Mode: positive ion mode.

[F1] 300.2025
70.0657	100
72.0813	24
84.0812	38
86.0968	56
89.0600	99	C4H9O2+
116.0706	20
120.0809	16
129.1022	20
133.0858	45	C6H13O3+
283.1744	76	C12H27O7+
ID: Ion formula C12H30NO7+; adduct and structure open. (p = 1.00). Retention time: 129 s.

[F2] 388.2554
70.0657	54
72.0813	22
84.0811	26
86.0968	35
89.0600	100	C4H9O2+
110.0714	13
129.1021	17
133.0858	52	C6H13O3+
177.1120	21	C8H17O4+
371.2266	44	C16H35O9+
ID: Ion formula C16H38NO9+; adduct and structure open. (p = 0.99). Retention time: 134 s.

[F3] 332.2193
70.0657	38	C4H8N+
72.0813	100	C4H10N+
74.0605	43	C3H8NO+
86.0968	50	C5H12N+
120.0807	22	C8H10N+
128.1070	19	C7H14NO+
173.1283	42	C8H17N2O2+
188.0704	21
201.1230	55	C9H17N2O3+
233.1489	26	C10H21N2O4+
ID: Likely formula C15H29N3O5 ([M+H]+, ion C15H30N3O5+). (p = 0.97). Retention time: 135 s.
Chance of each structure for C15H29N3O5 [M+H]+: Val-Thr-Leu, CC(C)CC(NC(=O)C(NC(=O)C(N)C(C)C)C(C)O)C(=O)O, p=13% | Val-Thr-Ile, CCC(C)C(NC(=O)C(NC(=O)C(N)C(C)C)C(C)O)C(=O)O, p=5% | other, p=82%

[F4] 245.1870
69.0704	5	C5H9+
70.0656	11	C4H8N+
84.0812	10	C5H10N+
85.0288	34
86.0967	100	C5H12N+
87.0999	6
113.0347	7
129.1020	5	C6H13N2O+
132.1017	5	C6H14NO2+
245.1856	8	precursor
ID: [M+H]+ of C12H24N2O3. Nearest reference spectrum H-Leu-Ile-OH, CCC(C)C(NC(=O)C(N)CC(C)C)C(=O)O; the fit is partial, so an isomer is as likely. Alternative with the same formula: Leucylleucine (CC(C)CC(N)C(=O)NC(CC(C)C)C(=O)O). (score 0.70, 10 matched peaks). Retention time: 136 s.

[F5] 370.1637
67.0548	47	C5H7+
70.0657	54	C4H8N+
84.0811	27	C5H10N+
86.0968	34	C5H12N+
89.0600	25	C4H9O2+
91.0545	25	C7H7+
109.1013	61	C8H13+
229.1429	100	C12H21O4+
309.1086	33	C12H22O7P+
352.1509	47	C14H27NO7P+
ID: Ion formula C14H29NO8P+; adduct and structure open. (p = 0.94). Retention time: 139 s.

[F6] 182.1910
55.0549	10	C4H7+
56.9429	3
72.9376	4
83.0859	20	C6H11+
100.1123	19	C6H14N+
113.9637	18
131.9742	3
136.0755	5
141.9585	4
182.1901	100	precursor
ID: Ion formula C12H24N+; adduct and structure open. (p = 0.99). Retention time: 142 s.

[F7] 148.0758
56.0501	9	C3H6N+
84.0447	18	C4H6NO+
103.0544	34	C8H7+
104.0525	7
105.0700	9	C8H9+
118.0652	7	C8H8N+
123.9643	14
131.0490	100	C9H7O+
132.0523	11
148.0754	30	precursor
ID: Best ion formula, uncertain: C9H10NO+. (p = 0.80). Retention time: 145 s.

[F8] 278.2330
57.0706	6	C4H9+
70.0656	8	C4H8N+
86.0604	14	C4H8NO+
88.0760	14	C4H10NO+
112.0758	3	C6H10NO+
130.0862	10	C6H12NO2+
149.0233	3
186.1487	3
204.1592	11	C10H22NO3+
278.2318	100	precursor
ID: Likely formula C14H31NO4 ([M+H]+, ion C14H32NO4+). (p = 0.95). Retention time: 147 s.
Chance of each structure for C14H31NO4 [M+H]+: 1-butoxy-3-[(3-butoxy-2-hydroxypropyl)amino]propan-2-ol, CCCCOCC(O)CNCC(O)COCCCC, p=44% | other, p=56%

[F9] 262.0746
84.0448	13	C4H6NO+
91.0545	13	C7H7+
95.0858	8	C7H11+
120.0808	10	C8H10N+
170.0809	100	C8H12NO3+
174.0581	13	C7H12NO2S+
202.0530	25	C8H12NO3S+
216.0685	43	C9H14NO3S+
260.1436	9
262.0739	32	precursor
ID: Ion formula C10H16NO5S+; adduct and structure open. Class: Carboxylic acids and derivatives. (p = 0.97). Retention time: 149 s.
Chance of each structure for C10H17NO6S [M+H-H2O]+: O=C(O)CCCC(NC(CCS)C(=O)O)C(=O)O, p=6% | CSCCC(NC(CCC(=O)O)C(=O)O)C(=O)O, p=4% | other, p=90%

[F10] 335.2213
55.0549	82	C4H7+
79.0547	29	C6H7+
83.0495	56	C5H7O+
91.0546	38	C7H7+
101.0599	100	C5H9O2+
111.0442	85	C6H7O2+
119.0855	28	C9H11+
121.0648	29	C8H9O+
129.0546	44	C6H9O3+
317.2105	29	C20H29O3+
ID: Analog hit: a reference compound | CCC=CCC(O)C=CC1C(O)CC2OC(=CCCCC(=O)O)CC21 | [M+H]+ | delta -15.9949 | -O. Likely C20H30O4, observed as [M+H]+. Treat the relationship as a lead only. Retention time: 151 s.

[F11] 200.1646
55.0549	31	C4H7+
67.0548	48	C5H7+
69.0704	44	C5H9+
71.0497	18	C4H7O+
81.0703	100	C6H9+
83.0859	25	C6H11+
85.0652	34	C5H9O+
95.0858	89	C7H11+
147.1166	24	C11H15+
165.1272	22	C11H17O+
ID: Best ion formula, uncertain: C11H22NO2+. (p = 0.78). Retention time: 153 s.

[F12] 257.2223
55.0543	10	C4H7+
67.0541	10	C5H7+
69.0698	15	C5H9+
81.0703	15	C6H9+
83.0859	10	C6H11+
95.0858	22	C7H11+
194.1900	14	C13H24N+
240.1953	100	C14H26NO2+
241.1989	16
257.2220	15	precursor
ID: Likely formula C14H28N2O2 ([M+H]+, ion C14H29N2O2+). (p = 0.75). Retention time: 154 s.
Chance of each structure: tetradecanediamide, NC(=O)CCCCCCCCCCCCC(N)=O as [M+H]+, p=44% | 13-cyanotridecanoic acid, N#CCCCCCCCCCCCCC(=O)O as [M+NH4]+, p=7% | other, p=49%

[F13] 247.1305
69.0705	6	C5H9+
69.9430	6
81.0703	8	C6H9+
91.0545	53	C7H7+
168.0802	10
181.1778	5
227.1829	40
228.1860	6
244.1110	5
247.1304	100	precursor
ID: Ion formula C13H20NaO3+; adduct and structure open. This ion alone may not settle the call. (p = 0.95). Retention time: 157 s.

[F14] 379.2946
67.0547	32	C5H7+
69.0705	13	C5H9+
72.0813	42	C4H10N+
81.0703	31	C6H9+
91.0545	18	C7H7+
147.0803	14	C10H11O+
344.2575	22	C22H34NO2+
361.2839	100	C22H37N2O2+
362.2877	24
379.2942	46	precursor
ID: Likely formula C22H38N2O3 ([M+H]+, ion C22H39N2O3+). (p = 0.72). Retention time: 157 s.

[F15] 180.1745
55.0549	22	C4H7+
67.0548	27	C5H7+
79.0546	25	C6H7+
81.0703	45	C6H9+
91.0545	17	C7H7+
93.0701	27	C7H9+
95.0858	32	C7H11+
107.0856	23	C8H11+
121.1012	21	C9H13+
180.1743	100	precursor
ID: Ion formula C12H22N+; adduct and structure open. (p = 0.99). Retention time: 157 s.

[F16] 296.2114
94.0654	2	C6H8N+
122.0964	3	C8H12N+
147.0914	17	C9H11N2+
150.1274	4	C10H16N+
175.1227	9	C11H15N2+
252.1487	15	C16H18N3+
253.1520	2
266.1644	2	C17H20N3+
277.2158	3
296.2111	100	precursor
ID: Likely formula C19H25N3 ([M+H]+, ion C19H26N3+). (p = 0.96). Retention time: 157 s.
Chance of each structure for C19H25N3 [M+H]+: CCNc1ccc(C(=N)c2ccc(N(CC)CC)cc2)cc1 (in silico), p=17% | CCN(CC)c1ccc(C(=N)c2ccc(N(C)C)cc2)cc1, p=11% | other, p=72%

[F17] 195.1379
55.0549	28	C4H7+
67.0548	66	C5H7+
79.0546	39	C6H7+
81.0703	100	C6H9+
91.0545	34	C7H7+
93.0701	59	C7H9+
95.0858	42	C7H11+
107.0857	30	C8H11+
135.1167	29	C10H15+
138.0660	33
ID: Ion formula C12H19O2+; adduct and structure open. (p = 1.00). Retention time: 158 s.

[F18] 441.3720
81.0703	45	C6H9+
93.0701	34	C7H9+
95.0858	100	C7H11+
107.0857	54	C8H11+
109.1013	52	C8H13+
119.0855	39	C9H11+
121.1012	39	C9H13+
133.1010	33	C10H13+
135.1167	34	C10H15+
423.3612	33	C30H47O+
ID: Ion formula C30H49O2+; adduct and structure open. (p = 1.00). Retention time: 160 s.

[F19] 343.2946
57.0705	8	C4H9+
67.0548	4	C5H7+
71.0860	5	C5H11+
95.0858	8	C7H11+
240.2316	100	C15H30NO+
241.2350	14
301.0744	22
302.0775	5
328.1802	5
ID: C19H38N2O3, [M+H]+: Lauramidopropyl betaine or an isomer (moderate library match). CCCCCCCCCCCC(=O)NCCC[N+](C)(C)CC(=O)[O-] Chain isomers are possible. Retention time: 162 s.

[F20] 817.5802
105.0701	10	C8H9+
107.0856	9	C8H11+
119.0855	9	C9H11+
145.1010	10	C11H13+
159.1167	10	C12H15+
213.1634	10	C16H21+
355.2620	100	C24H35O2+
356.2653	22
373.2726	63	C24H37O3+
374.2761	14
ID: Ion formula C48H81O10+; adduct and structure open. (p = 1.00). Retention time: 163 s.
Chance of each structure for C24H40O5 [2M+H]+: Muricholic acid, CC(CCC(=O)O)C1CCC2C3C(O)C(O)C4CC(O)CCC4(C)C3CCC12C, p=30% | 3a,4b,7a-trihydroxy-5b-cholanoic acid, CC(CCC(=O)O)C1CCC2C3C(O)CC4C(O)C(O)CCC4(C)C3CCC12C, p=3% | other, p=67%

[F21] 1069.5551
85.0288	51	C4H5O2+
95.0858	34	C7H11+
107.0857	21	C8H11+
109.1013	23	C8H13+
127.0389	43	C6H7O3+
141.0180	22	C6H5O4+
145.0493	50	C6H9O4+
405.3504	24	C30H45+
423.3610	100	C30H47O+
424.3646	29
ID: [M+H]+ of C54H84O21: Soyasaponin bg, CC1=C(O)C(=O)CC(OC2CC(C)(C)CC3C4=CCC5C6(C)CCC(OC7OC(C(=O)O)C(O)C(O)C7OC7OC(CO)C(O)C(O)C7OC7OC(C)C(O)C(O)C7O)C(C)(CO)C6CCC5(C)C4(C)CCC23C)O1, or an isomer much like it. (p = 0.90). Retention time: 163 s.
Chance of each structure: Soyasaponin bg, CC1=C(O)C(=O)CC(OC2CC(C)(C)CC3C4=CCC5C6(C)CCC(OC7OC(C(=O)O)C(O)C(O)C7OC7OC(CO)C(O)C(O)C7OC7OC(C)C(O)C(O)C7O)C(C)(CO)C6CCC5(C)C4(C)CCC23C)O1 as [M+H]+, p=21% | Primulic acid, CC1OC(OC2C(OC3CCC4(C)C(CCC5(C)C4CC=C4C6CC(C)(C)CCC6(CO)C(O)CC45C)C3(C)C)OC(C(=O)O)C(OC3OC(COC4OC(CO)C(O)C(O)C4O)C(O)C(O)C3O)C2O)C(O)C(O)C1O as [M+H-2H2O]+, p=3% | other, p=76%

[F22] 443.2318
355.1047	2
385.1672	2
399.1692	36	C25H23N2O3+
400.1729	9
413.1846	3	C26H25N2O3+
443.2319	100	precursor
ID: Ion formula C28H31N2O3+; adduct and structure open. (p = 1.00). Retention time: 164 s.

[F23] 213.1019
94.0654	100	C6H8N+
95.0687	6
213.1019	35	precursor
ID: [M+H]+ of C13H12N2O: 1,3-Diphenylurea, O=C(Nc1ccccc1)Nc1ccccc1. (p = 0.96). Retention time: 164 s.
Chance of each structure for C13H12N2O [M+H]+: 1,3-Diphenylurea, O=C(Nc1ccccc1)Nc1ccccc1, p=96% | other, p=4%

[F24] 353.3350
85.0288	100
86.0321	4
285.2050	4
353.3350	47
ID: No confident match or formula. Retention time: 164 s.

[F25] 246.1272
91.0545	12	C7H7+
92.0579	1
141.0695	1	C11H9+
167.0728	1
168.0805	1	C12H10N+
169.0883	1
246.1270	100	precursor
ID: Best ion formula, uncertain: C18H16N+. (p = 0.70). Retention time: 168 s.

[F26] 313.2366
55.0549	48	C4H7+
67.0548	93	C5H7+
69.0704	61	C5H9+
81.0703	96	C6H9+
83.0859	48	C6H11+
91.0546	83	C7H7+
93.0701	69	C7H9+
95.0858	100	C7H11+
277.2156	92	C18H29O2+
295.2262	61	C18H31O3+
ID: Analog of FA 18:2;O; mass difference +15.9949, +O. Formula C18H32O4, [M+H]+. Most simply an extra oxygen (hydroxylated or oxidized form), position undetermined. The formula is firmer than the structure. Retention time: 169 s.

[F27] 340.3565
55.0549	4	C4H7+
57.0341	3	C3H5O+
57.0706	5	C4H9+
58.0658	7	C3H8N+
69.0704	4	C5H9+
83.0860	3	C6H11+
105.0337	3
186.2214	11	C12H28N+
200.2007	8	C12H26NO+
340.3565	100	precursor
ID: Ion formula C22H46NO+; adduct and structure open. (p = 1.00). Retention time: 170 s.

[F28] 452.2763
55.0549	12	C4H7+
62.0607	24	C2H8NO+
67.0547	10	C5H7+
69.0704	19	C5H9+
81.0703	12	C6H9+
83.0859	12	C6H11+
95.0858	11	C7H11+
104.1072	21	C5H14NO+
311.2572	100	C19H35O3+
312.2603	22
ID: Ion formula C21H43NO7P+; adduct and structure open. Class: Glycerophospholipids. (p = 1.00). Retention time: 171 s.

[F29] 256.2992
57.0705	5	C4H9+
58.0658	2	C3H8N+
60.0814	20	C3H10N+
71.0861	2	C5H11+
85.1016	1	C6H13+
195.1376	1
256.2991	100	precursor
ID: Tentative: Trimethyltetradecylammonium (C17H38N, [M]+), CCCCCCCCCCCCCC[N+](C)(C)C, or a close isomer. Chain isomers are possible. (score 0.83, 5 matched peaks). Retention time: 173 s.

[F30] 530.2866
57.0341	66	C3H5O+
67.0548	53	C5H7+
79.0547	49	C6H7+
81.0703	34	C6H9+
91.0545	61	C7H7+
93.0702	38	C7H9+
103.0392	100	C4H7O3+
105.0700	33	C8H9+
119.0855	31	C9H11+
389.2659	78
ID: Ion formula C26H45NO8P+; adduct and structure open. Class: Glycerophospholipids. (p = 0.92). Retention time: 176 s.

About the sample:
Organism or sample type: Mus musculus
Instrument: Q Exactive Plus
Run details: treatment: infected, vehicle (water); health: acute Chagas disease; time: 17 days after infection; material: oesophagus; strain: C3H/HeJ; method: C8 column, positive mode, Q Exactive Plus
Study: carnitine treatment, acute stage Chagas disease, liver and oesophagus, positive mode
Keywords: Chagas disease, treatment, carnitine, benznidazole, liver, oesophagus
